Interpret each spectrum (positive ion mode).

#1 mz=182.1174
87.0442 [2] C4H7O2+ | 105.9630 [3] | 120.0808 [1] | 122.0600 [2] | 123.0440 [1] | 133.0495 [1] | 133.0887 [1] | 134.0964 [2] | 136.0757 [7] C8H10NO+ | 137.0602 [3] C8H9O2+ | 137.0835 [12] C8H11NO+• | 138.0914 [1] | 146.0964 [2] | 149.0836 [4] | 150.0914 [1] | 151.0755 [1] | 152.1069 [4] C9H14NO+ | 154.0864 [1] | 164.1071 [17] C10H14NO+ | 165.0547 [2] | 167.0941 [49] C9H13NO2+• | 182.1175 [100] C10H16NO2+ (precursor)
Best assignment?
C10H16NO2+; most likely C10H15NO2 as [M+H]+. No structure assigned. Estimated probability 0.98. Elutes at 28 s.

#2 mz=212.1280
89.0598 [41] | 93.0699 [2] | 107.0703 [4] C4H11O3+ | 109.0649 [2] | 110.0964 [2] | 121.0648 [100] C8H9O+ | 131.0017 [3] | 133.0859 [22] | 142.0863 [3] | 149.0122 [4] | 150.0914 [5] C9H12NO+ | 151.0965 [3] | 152.1070 [11] C9H14NO+ | 162.0913 [4] C10H12NO+ | 177.1122 [4] | 180.1019 [3] | 194.1176 [34] C11H16NO2+ | 195.1227 [33] | 212.1281 [38] C11H18NO3+ (precursor)
What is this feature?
Composition C11H18NO3+; not identified further. Estimated probability 0.99. Elutes at 29 s.

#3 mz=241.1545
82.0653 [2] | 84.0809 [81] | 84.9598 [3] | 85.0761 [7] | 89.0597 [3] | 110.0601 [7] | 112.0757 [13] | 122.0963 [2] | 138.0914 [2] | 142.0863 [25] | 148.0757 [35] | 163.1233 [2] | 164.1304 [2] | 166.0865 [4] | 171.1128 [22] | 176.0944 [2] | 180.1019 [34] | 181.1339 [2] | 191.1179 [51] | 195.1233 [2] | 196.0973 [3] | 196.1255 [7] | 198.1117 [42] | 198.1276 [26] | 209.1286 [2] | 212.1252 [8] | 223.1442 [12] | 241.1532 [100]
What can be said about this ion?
No confident match or formula. Elutes at 35 s.

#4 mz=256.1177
79.0544 [4] C6H7+ | 81.0700 [4] C6H9+ | 96.0807 [5] C6H10N+ | 99.0440 [6] C5H7O2+ | 106.0652 [3] | 107.0491 [12] C7H7O+ | 109.0648 [3] | 122.0600 [3] | 123.0678 [25] C7H9NO+• | 124.0757 [81] C7H10NO+ | 125.0597 [3] | 132.0655 [30] C5H10NO3+ | 134.0600 [20] C8H8NO+ | 136.0757 [9] C8H10NO+ | 149.0961 [4] C10H13O+ | 150.0914 [15] C9H12NO+ | 152.0706 [17] C8H10NO2+ | 160.0757 [49] C10H10NO+ | 161.0601 [5] C10H9O2+ | 161.0834 [9] | 162.0676 [2] | 164.0706 [39] C9H10NO2+ | 178.0862 [47] C10H12NO2+ | 188.0706 [28] C11H10NO2+ | 189.0546 [4] C11H9O3+ | 192.1019 [6] C11H14NO2+ | 193.0859 [5] C11H13O3+ | 196.0967 [6] C10H14NO3+ | 198.1125 [2] | 206.0812 [90] C11H12NO3+ | 207.0652 [13] C11H11O4+ | 220.0970 [6] C12H14NO3+ | 221.0806 [4] C12H13O4+ | 232.9279 [3] | 238.1073 [19] C12H16NO4+ | 256.1178 [100] C12H18NO5+ (precursor)
Best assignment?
Composition C12H18NO5+; not identified further. Estimated probability 0.99. Elutes at 36 s.

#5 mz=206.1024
97.0649 [24] C6H9O+ | 115.0753 [2] | 121.0647 [4] | 125.0598 [18] C7H9O2+ | 135.1043 [14] | 143.0704 [100] C7H11O3+ | 146.0965 [11] | 158.0966 [99] | 171.0653 [60] C8H11O4+ | 176.1071 [9] | 188.1070 [2] | 189.0758 [50] C8H13O5+ | 191.0938 [10]
Annotation?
C8H16NO5+; most likely C8H12O5 as [M+NH4]+. No structure assigned. Estimated probability 0.91. Elutes at 39 s.

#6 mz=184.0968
90.0550 [4] | 95.0491 [18] C6H7O+ | 97.0284 [8] C5H5O2+ | 111.0440 [3] | 138.0913 [4] C8H12NO+ | 142.0862 [3] | 156.1020 [100] C8H14NO2+ | 184.0968 [69] C9H14NO3+ (precursor)
Identity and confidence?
Composition C9H14NO3+; not identified further. Estimated probability 0.99. Elutes at 43 s.

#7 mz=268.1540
99.0441 [4] C5H7O2+ | 103.0390 [2] | 117.0546 [1] | 131.0703 [37] C6H11O3+ | 136.0758 [3] C8H10NO+ | 137.0835 [7] C8H11NO+• | 150.0914 [22] C9H12NO+ | 151.0992 [62] C9H13NO+• | 152.1070 [15] C9H14NO+ | 208.1330 [3] C12H18NO2+ | 268.1542 [100] C14H22NO4+ (precursor)
Annotation?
Composition C14H22NO4+; not identified further. Estimated probability 0.94. Elutes at 58 s.

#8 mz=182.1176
106.0651 [4] | 107.0729 [4] | 108.0807 [9] C7H10N+ | 118.0651 [9] C8H8N+ | 120.0808 [100] C8H10N+ | 131.0729 [10] C9H9N+• | 132.0807 [4] C9H10N+ | 134.0964 [15] C9H12N+ | 146.0964 [62] C10H12N+ | 150.0913 [32] C9H12NO+ | 164.1070 [54] C10H14NO+ | 182.1175 [46] C10H16NO2+ (precursor)
Identity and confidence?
C10H16NO2+; most likely C10H15NO2 as [M+H]+. No structure assigned. Estimated probability 0.99. Elutes at 59 s.

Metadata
Organism: Homo sapiens
Instrument: Q Exactive
Preparation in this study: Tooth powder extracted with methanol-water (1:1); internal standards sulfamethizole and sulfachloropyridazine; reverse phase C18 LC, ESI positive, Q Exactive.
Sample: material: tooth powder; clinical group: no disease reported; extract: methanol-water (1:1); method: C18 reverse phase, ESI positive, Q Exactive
Title: phase2 1000 teeth
